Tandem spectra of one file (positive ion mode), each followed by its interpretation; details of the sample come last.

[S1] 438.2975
strong (>30%): 266.2840 [C18H36N+] 284.2943 [C18H38NO+]
medium (5-30%): 84.0808 [C5H10N+] 267.2871 285.2978 364.2623 [C18H39NO4P+ (C3H6O2 lost)] 420.2870 [C21H43NO5P+ (H2O lost)] 438.2978 [C21H45NO6P+ (precursor)]
weak (<5%): 55.0547 56.0500 57.0705 58.0656 69.0702 70.0655 81.0701 [C6H9+] 83.0856 [C6H11+] 95.0854 [C7H11+] 97.1012 [C7H13+] 98.0966 [C6H12N+] 98.9842 [H4O4P+] 109.1013 142.0264 [C2H9NO4P+] 155.0104 [C3H8O5P+] 161.1325 189.1634 203.1793 421.2882
-> [M+H]+ of LPE O-16:1, C21H44NO6P; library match, given at the level the spectrum supports. The chain is known only by its carbons and double bonds. Class: ether lysophosphatidylethanolamine. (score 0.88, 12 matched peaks). Retention time: 6.4 min.

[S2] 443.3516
strong (>30%): 81.0700 [C6H9+] 95.0856 [C7H11+] 105.0697 [C8H9+] 107.0858 [C8H11+] 109.1012 [C8H13+] 119.0856 [C9H11+] 121.1010 [C9H13+] 133.1010 [C10H13+] 135.1166 [C10H15+] 145.1012 [C11H13+] 147.1167 [C11H15+] 149.1325 [C11H17+] 159.1169 [C12H15+] 161.1326 [C12H17+] 163.1483 [C12H19+] 173.1323 [C13H17+] 175.1479 [C13H19+] 177.1638 [C13H21+] 187.1476 [C14H19+] 189.1635 [C14H21+] 199.1481 [C15H19+] 383.3297 407.3306 [C29H43O+ (2 H2O lost)] 425.3398 [C29H45O2+ (H2O lost)] 443.3513 [C29H47O3+ (precursor)]
medium (5-30%): 123.1170 [C9H15+] 191.1793 [C14H23+] 203.1802 [C15H23+]
-> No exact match. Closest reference: 22-Hydoxy-2-hopen-1-one, CC(C)(O)C1CCC2(C)C1CCC1(C)C2CCC2C3(C)C(=O)C=CC(C)(C)C3CCC21C ([M+H]+ 441.3727), shifted by +1.9793 (+O -CH2). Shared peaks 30, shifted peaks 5. That gives C29H46O3 ([M+H]+). The formula is firmer than the structure. Retention time: 6.4 min.

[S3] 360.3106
strong (>30%): 60.0448 [C2H6NO+] 264.2682 [C18H34N+ (C2H8O4 lost)] 282.2787 [C18H36NO+ (C2H6O3 lost)] 342.3004 [C20H40NO3+ (H2O lost)]
medium (5-30%): 57.0703 [C4H9+] 81.0701 [C6H9+] 83.0857 [C6H11+] 86.0600 [C4H8NO+] 93.0698 [C7H9+] 95.0854 [C7H11+] 102.0550 [C4H8NO2+] 252.2690 [C17H34N+] 265.2504 283.2822 300.2888 [C18H38NO2+ (C2H4O2 lost)] 306.2783 [C20H36NO+ (3 H2O lost)] 324.2886 [C20H38NO2+ (2 H2O lost)] 343.3034
weak (<5%): 56.0499 [C3H6N+] 67.0545 [C5H7+] 69.0701 [C5H9+] 72.0445 [C3H6NO+] 82.0652 [C5H8N+] 97.1014 [C7H13+] 107.0856 [C8H11+] 121.1011 [C9H13+] 135.1169 [C10H15+] 360.3118 [C20H42NO4+ (precursor)]
-> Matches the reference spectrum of Cer 20:0;O3: C20H41NO4, ion [M+H]+. Belongs to ceramide. Retention time: 6.4 min.

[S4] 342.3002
strong (>30%): 60.0448 [C2H6NO+] 264.2682 [C18H34N+ (C2H6O3 lost)] 282.2788 [C18H36NO+ (C2H4O2 lost)] 342.3005 [C20H40NO3+ (precursor)]
medium (5-30%): 67.0545 [C5H7+] 81.0700 [C6H9+] 86.0601 [C4H8NO+] 93.0700 [C7H9+] 95.0856 [C7H11+] 102.0549 [C4H8NO2+] 107.0854 [C8H11+] 109.1015 [C8H13+] 121.1014 [C9H13+] 161.1326 [C12H17+] 252.2692 [C17H34N+ (C3H6O3 lost)] 265.2495 300.2898 [C18H38NO2+ (C2H2O lost)] 324.2895 [C20H38NO2+ (H2O lost)]
weak (<5%): 57.0704 [C4H9+] 69.0701 79.0546 82.0654 83.0857 [C6H11+] 84.0446 97.1013 123.1167 135.1170 283.2817
-> Ion formula C20H40NO3+; adduct and structure open. (p = 1.00) May be an in-source fragment of S3. Retention time: 6.4 min.

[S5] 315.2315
strong (>30%): 81.0699 [C6H9+] 107.0854 [C8H11+] 315.2312 [C21H31O2+ (precursor)]
medium (5-30%): 67.0546 [C5H7+] 79.0545 [C6H7+] 93.0699 [C7H9+] 95.0856 [C7H11+] 105.0699 [C8H9+] 145.1011 [C11H13+] 147.1166 [C11H15+] 149.1325 [C11H17+] 161.1322 [C12H17+] 175.1480 [C13H19+] 185.1329 [C14H17+] 279.2107 [C21H27+ (2 H2O lost)] 297.2194
weak (<5%): 109.1013 [C8H13+] 117.0700 [C9H9+] 119.0855 [C9H11+] 121.1007 [C9H13+] 131.0847 [C10H11+] 133.1011 [C10H13+] 135.1167 [C10H15+] 143.0856 [C11H11+] 157.1015 [C12H13+] 159.1172 [C12H15+] 189.1269 [C13H17O+] 203.1421 [C14H19O+]
-> Ion formula C21H31O2+; adduct and structure open. Class: Steroids and steroid derivatives. (p = 1.00). Retention time: 6.5 min.

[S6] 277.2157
strong (>30%): 93.0699 [C7H9+] 95.0856 [C7H11+] 107.0855 [C8H11+] 121.1013 [C9H13+] 135.1164 [C10H15+] 277.2158 [C18H29O2+ (precursor)]
medium (5-30%): 54.0684 67.0546 [C5H7+] 69.0703 [C5H9+] 79.0543 [C6H7+] 81.0698 [C6H9+] 137.0961 [C9H13O+] 149.1325 [C11H17+] 203.1596 227.9710
-> Ion formula C18H29O2+; adduct and structure open. (p = 1.00). Retention time: 6.5 min.

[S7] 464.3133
strong (>30%): 292.2993 [C20H38N+] 310.3098 [C20H40NO+]
medium (5-30%): 81.0700 [C6H9+] 84.0808 [C5H10N+] 95.0854 [C7H11+] 155.0104 [C3H8O5P+] 293.3025 446.3018 [C23H45NO5P+ (H2O lost)] 464.3133 [C23H47NO6P+ (precursor)]
weak (<5%): 58.0655 67.0544 69.0702 70.0653 93.0701 97.1012 98.9840 [H4O4P+] 109.1007 149.9736 292.2664 292.3303 311.3134 390.2758
-> Likely formula C23H46NO6P ([M+H]+, ion C23H47NO6P+). Class: Glycerophospholipids. (p = 0.97). Retention time: 6.5 min.
Structure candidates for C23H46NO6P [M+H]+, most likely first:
0.13 CCCCCC=CCC=CCCCCCCCCNCCOP(=O)(O)OCC(O)CO (in silico)
0.87 not listed

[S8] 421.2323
strong (>30%): 146.9815 [C2H5NaO4P+] 421.2320 [C18H39NaO7P+ (precursor)]
medium (5-30%): 203.0445 [C6H13NaO4P+] 221.0547 [C6H15NaO5P+] 321.1443 [C12H27NaO6P+]
weak (<5%): 53.0552 121.0181 178.1619 215.2706 260.7219
-> Likely formula C18H39O7P ([M+Na]+, ion C18H39NaO7P+). Class: Organic phosphoric acids and derivatives. (p = 0.99). Retention time: 6.5 min.
Structure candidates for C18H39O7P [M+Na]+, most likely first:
0.17 Tri(butoxyethyl)phosphate, CCCCOCCOP(=O)(OCCOCCCC)OCCOCCCC
0.83 not listed

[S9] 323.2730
strong (>30%): 323.2732 [C24H35+ (precursor)]
medium (5-30%): 81.0699 [C6H9+] 95.0856 [C7H11+] 109.1012 [C8H13+] 147.1163 [C11H15+] 159.1166 [C12H15+] 161.1322 [C12H17+] 213.1638 [C16H21+] 227.1791 [C17H23+ (C7H12 lost)]
weak (<5%): 53.9591 83.0863 [C6H11+] 93.0699 [C7H9+] 105.0700 [C8H9+] 107.0852 [C8H11+] 119.0853 [C9H11+] 121.1010 [C9H13+] 133.1010 [C10H13+] 145.1014 [C11H13+] 163.1482 [C12H19+] 173.1331 [C13H17+] 175.1483 [C13H19+] 199.1474 [C15H19+] 229.1949 [C17H25+ (C7H10 lost)] 241.1961 253.1936 267.2115 [C20H27+ (C4H8 lost)]
-> Ion formula C24H35+; adduct and structure open. (p = 0.94). Retention time: 6.6 min.

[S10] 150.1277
strong (>30%): 150.1274 [C10H16N+ (precursor)]
medium (5-30%): 81.0700 [C6H9+ (C4H7N lost)] 93.0699 [C7H9+ (C3H7N lost)] 95.0853 [C7H11+ (C3H5N lost)] 107.0853 [C8H11+ (C2H5N lost)]
weak (<5%): 67.0544 [C5H7+ (C5H9N lost)] 79.0544 [C6H7+ (C4H9N lost)] 94.0730 105.0703 [C8H9+ (C2H7N lost)] 108.0887 109.0761 109.1005 [C8H13+ (C2H3N lost)] 121.0888 121.1009 [C9H13+ (CH3N lost)] 133.1011 [C10H13+ (NH3 lost)] 135.1038 [C9H13N+•]
-> Ion formula C10H16N+; adduct and structure open. (p = 1.00). Retention time: 6.6 min.

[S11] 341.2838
strong (>30%): 323.2729 [C24H35+ (H2O lost)] 341.2838 [C24H37O+ (precursor)]
medium (5-30%): 81.0700 [C6H9+] 93.0694 [C7H9+] 95.0855 [C7H11+] 107.0854 [C8H11+] 109.1013 [C8H13+] 121.1010 [C9H13+] 133.1010 [C10H13+] 135.1164 [C10H15+] 145.1009 [C11H13+] 147.1163 [C11H15+] 149.1323 [C11H17+] 159.1167 [C12H15+] 161.1327 [C12H17+] 163.1484 [C12H19+] 173.1320 [C13H17+] 175.1486 [C13H19+] 187.1478 [C14H19+] 189.1639 [C14H21+] 199.1490 [C15H19+] 201.1636 [C15H21+] 213.1635 [C16H21+] 215.1788 [C16H23+] 227.1792 [C17H23+] 241.1942 [C18H25+] 267.2108 [C20H27+ (C4H10O lost)] 324.2765
-> Ion formula C24H37O+; adduct and structure open. Class: Steroids and steroid derivatives. (p = 1.00). Retention time: 6.6 min.
Structure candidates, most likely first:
0.04 CC(CCC=O)C1CCC2C3CCC4CC(O)CCC4(C)C3=CCC12C as [M+H-H2O]+
0.03 CC(=O)CCCC1CCC2C3CC=C4CC(O)CCC4(C)C3CCC12C as [M+H-H2O]+
0.03 Lithocholic acid, CC(CCC(=O)O)C1CCC2C3CCC4CC(O)CCC4(C)C3CCC12C as [M+H-2H2O]+
0.90 not listed

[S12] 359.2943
strong (>30%): 81.0700 [C6H9+] 95.0855 [C7H11+] 107.0855 [C8H11+] 109.1011 [C8H13+] 121.1011 [C9H13+] 135.1167 [C10H15+] 149.1324 [C11H17+] 359.2943 [C24H39O2+ (precursor)]
medium (5-30%): 67.0545 [C5H7+] 83.0857 [C6H11+] 93.0698 [C7H9+] 119.0855 [C9H11+] 123.1167 [C9H15+] 133.1012 [C10H13+] 147.1165 [C11H15+] 161.1324 [C12H17+] 163.1480 [C12H19+] 167.1070 [C10H15O2+] 175.1478 [C13H19+] 177.1273 [C12H17O+] 177.1635 [C13H21+] 181.1220 [C11H17O2+] 189.1636 [C14H21+] 195.1379 [C12H19O2+] 209.1538 [C13H21O2+] 235.1692 [C15H23O2+] 249.1843 [C16H25O2+] 263.2001 [C17H27O2+ (C7H12 lost)]
-> Lithocholic acid, C24H40O3, [M+H-H2O]+, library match (level 2). SMILES CC(CCC(=O)O)C1CCC2C3CCC4CC(O)CCC4(C)C3CCC12C Isomers are not excluded. Retention time: 6.6 min.

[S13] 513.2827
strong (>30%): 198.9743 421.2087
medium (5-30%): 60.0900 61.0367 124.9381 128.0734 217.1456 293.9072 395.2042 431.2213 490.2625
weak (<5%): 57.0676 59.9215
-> Unassigned. Retention time: 6.6 min.

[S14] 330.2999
strong (>30%): 60.0448 [C2H6NO+] 95.0859 [C7H11+] 252.2692 [C17H34N+ (C2H6O3 lost)] 312.2892 [C19H38NO2+ (H2O lost)]
medium (5-30%): 67.0547 [C5H7+] 69.0702 [C5H9+] 70.0656 [C4H8N+] 81.0701 [C6H9+] 83.0860 [C6H11+] 97.1014 [C7H13+] 102.0552 [C4H8NO2+] 109.1012 [C8H13+] 192.2399 270.2796 [C17H36NO+ (C2H4O2 lost)] 294.2811 324.1040
weak (<5%): 52.9397
-> Likely formula C19H39NO3 ([M+H]+, ion C19H40NO3+). Class: Sphingolipids. (p = 0.99). Retention time: 6.6 min.

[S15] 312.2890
strong (>30%): 60.0448 [C2H6NO+] 95.0857 [C7H11+] 252.2682 [C17H34N+ (C2H4O2 lost)] 312.2894 [C19H38NO2+ (precursor)]
medium (5-30%): 55.0549 [C4H7+] 67.0547 [C5H7+] 81.0702 [C6H9+] 83.0858 [C6H11+] 93.0381 109.1016 [C8H13+] 248.9008 266.9105 270.2798 [C17H36NO+ (C2H2O lost)] 294.2797 [C19H36NO+ (H2O lost)]
weak (<5%): 97.1013 [C7H13+]
-> Ion formula C19H38NO2+; adduct and structure open. (p = 0.99). Retention time: 6.6 min.

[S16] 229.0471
strong (>30%): 98.9841 [H4O4P+] 155.0103 [C3H8O5P+ (C3H6O2 lost)]
weak (<5%): 57.0340 78.0706
-> Ion formula C6H14O7P+; adduct and structure open. (p = 0.97). Retention time: 6.6 min.

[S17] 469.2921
strong (>30%): 98.9841 [H4O4P+] 155.0103 [C3H8O5P+]
medium (5-30%): 57.0340 [C3H5O+] 57.0703 [C4H9+] 83.0857 [C6H11+] 97.1011 [C7H13+] 173.0209 [C3H10O6P+] 229.0471 [C6H14O7P+]
weak (<5%): 55.0546 69.0701 [C5H9+] 71.0858 [C5H11+] 75.0443 85.1012 87.0440 95.0855 109.1010 111.1167 156.0140
-> Lipid LPG O-16:1 (C22H45O8P, [M+H]+); chains and positions are not fixed. (p = 0.93). Retention time: 6.7 min.

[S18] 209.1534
strong (>30%): 84.9598 93.0701 [C7H9+] 95.0854 [C7H11+] 107.0855 [C8H11+] 149.1323 [C11H17+ (C2H4O2 lost)] 191.1430 [C13H19O+ (H2O lost)] 209.1542 [C13H21O2+ (precursor)]
medium (5-30%): 69.0701 [C5H9+] 81.0701 [C6H9+] 83.0854 [C6H11+] 109.1014 [C8H13+] 117.9595 121.1012 [C9H13+ (C4H8O2 lost)] 135.0801 [C9H11O+ (C4H10O lost)] 135.9702 147.1174 [C11H15+ (C2H6O2 lost)] 149.0598 150.1352 153.0910 [C9H13O2+ (C4H8 lost)] 163.1482 [C12H19+ (CH2O2 lost)] 173.1329 [C13H17+ (2 H2O lost)]
weak (<5%): 60.9316 67.0546 [C5H7+] 104.8712 133.1007 [C10H13+ (C3H8O2 lost)] 135.1158 149.0952 [C10H13O+ (C3H8O lost)] 164.1831
-> Ion formula C13H21O2+; adduct and structure open. (p = 1.00). Retention time: 6.7 min.

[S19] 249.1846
strong (>30%): 107.0855 [C8H11+] 121.1012 [C9H13+] 135.1167 [C10H15+] 249.1847 [C16H25O2+ (precursor)]
medium (5-30%): 69.0701 [C5H9+] 79.0544 [C6H7+] 81.0701 [C6H9+] 93.0698 [C7H9+] 95.0854 [C7H11+] 109.1008 [C8H13+] 119.0857 [C9H11+] 133.1012 [C10H13+] 149.1319 [C11H17+] 175.1113 [C12H15O+ (C4H10O lost)] 189.1268 [C13H17O+ (C3H8O lost)] 189.1637 [C14H21+ (C2H4O2 lost)] 193.1218 [C12H17O2+ (C4H8 lost)] 213.1640 [C16H21+ (2 H2O lost)] 231.1745 [C16H23O+ (H2O lost)]
weak (<5%): 55.0547 [C4H7+] 105.0699 [C8H9+] 135.0802 [C9H11O+] 136.1200 136.1305 147.1171 [C11H15+] 153.0914 [C9H13O2+ (C7H12 lost)] 161.0956 [C11H13O+ (C5H12O lost)] 167.1066 [C10H15O2+ (C6H10 lost)]
-> Ion formula C16H25O2+; adduct and structure open. (p = 1.00). Retention time: 6.7 min.

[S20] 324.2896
strong (>30%): 264.2683 [C18H34N+ (C2H4O2 lost)]
medium (5-30%): 79.0544 [C6H7+] 82.0653 252.2684 [C17H34N+ (C3H4O2 lost)] 265.2727 306.2792 [C20H36NO+ (H2O lost)]
weak (<5%): 56.0498 [C3H6N+] 57.0703 [C4H9+] 60.0448 [C2H6NO+] 67.0545 [C5H7+] 69.0702 [C5H9+] 81.0700 [C6H9+] 83.0855 [C6H11+] 93.0700 [C7H9+] 95.0857 [C7H11+] 96.0807 107.0857 [C8H11+] 109.1011 [C8H13+] 121.1011 [C9H13+] 135.1171 [C10H15+] 282.2795 [C18H36NO+ (C2H2O lost)] 294.2794 [C19H36NO+ (CH2O lost)] 324.2885 [C20H38NO2+ (precursor)]
-> Lipid Cer 18:1;O2/2:0 (C20H39NO3, [M+H-H2O]+), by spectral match. Double-bond positions are not determined. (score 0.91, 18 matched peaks). Retention time: 6.8 min.

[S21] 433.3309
strong (>30%): 255.2105 [C19H27+] 273.2211 [C19H29O+]
medium (5-30%): 145.1013 [C11H13+] 147.1172 [C11H15+] 161.1331 [C12H17+] 274.2252 415.3218 [C27H43O3+ (H2O lost)] 433.3332 [C27H45O4+ (precursor)]
weak (<5%): 85.0649 [C5H9O+] 97.1012 100.8503 113.0602 [C6H9O2+] 121.1016 [C9H13+] 159.1166 173.1329 [C13H17+] 256.2144 339.6941 370.0612 416.3210
-> Ion formula C27H45O4+; adduct and structure open. (p = 1.00). Retention time: 6.8 min.

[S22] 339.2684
strong (>30%): 161.1323 [C12H17+] 321.2583 [C24H33+ (H2O lost)] 339.2671 [C24H35O+ (precursor)]
medium (5-30%): 67.0548 [C5H7+] 81.0700 [C6H9+] 95.0852 [C7H11+] 105.0702 [C8H9+] 109.1012 [C8H13+] 123.1171 [C9H15+] 133.1008 [C10H13+] 149.1328 [C11H17+] 229.1574 243.0788 295.3029
-> Ion formula C24H35O+; adduct and structure open. (p = 0.94). Retention time: 6.9 min.

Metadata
Sample origin: Rattus
Mass spectrometer: Q Exactive
Preparation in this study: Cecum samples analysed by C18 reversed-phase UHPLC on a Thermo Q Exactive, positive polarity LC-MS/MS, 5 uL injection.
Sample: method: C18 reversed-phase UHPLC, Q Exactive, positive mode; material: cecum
Project: SEED - Rat Cecum
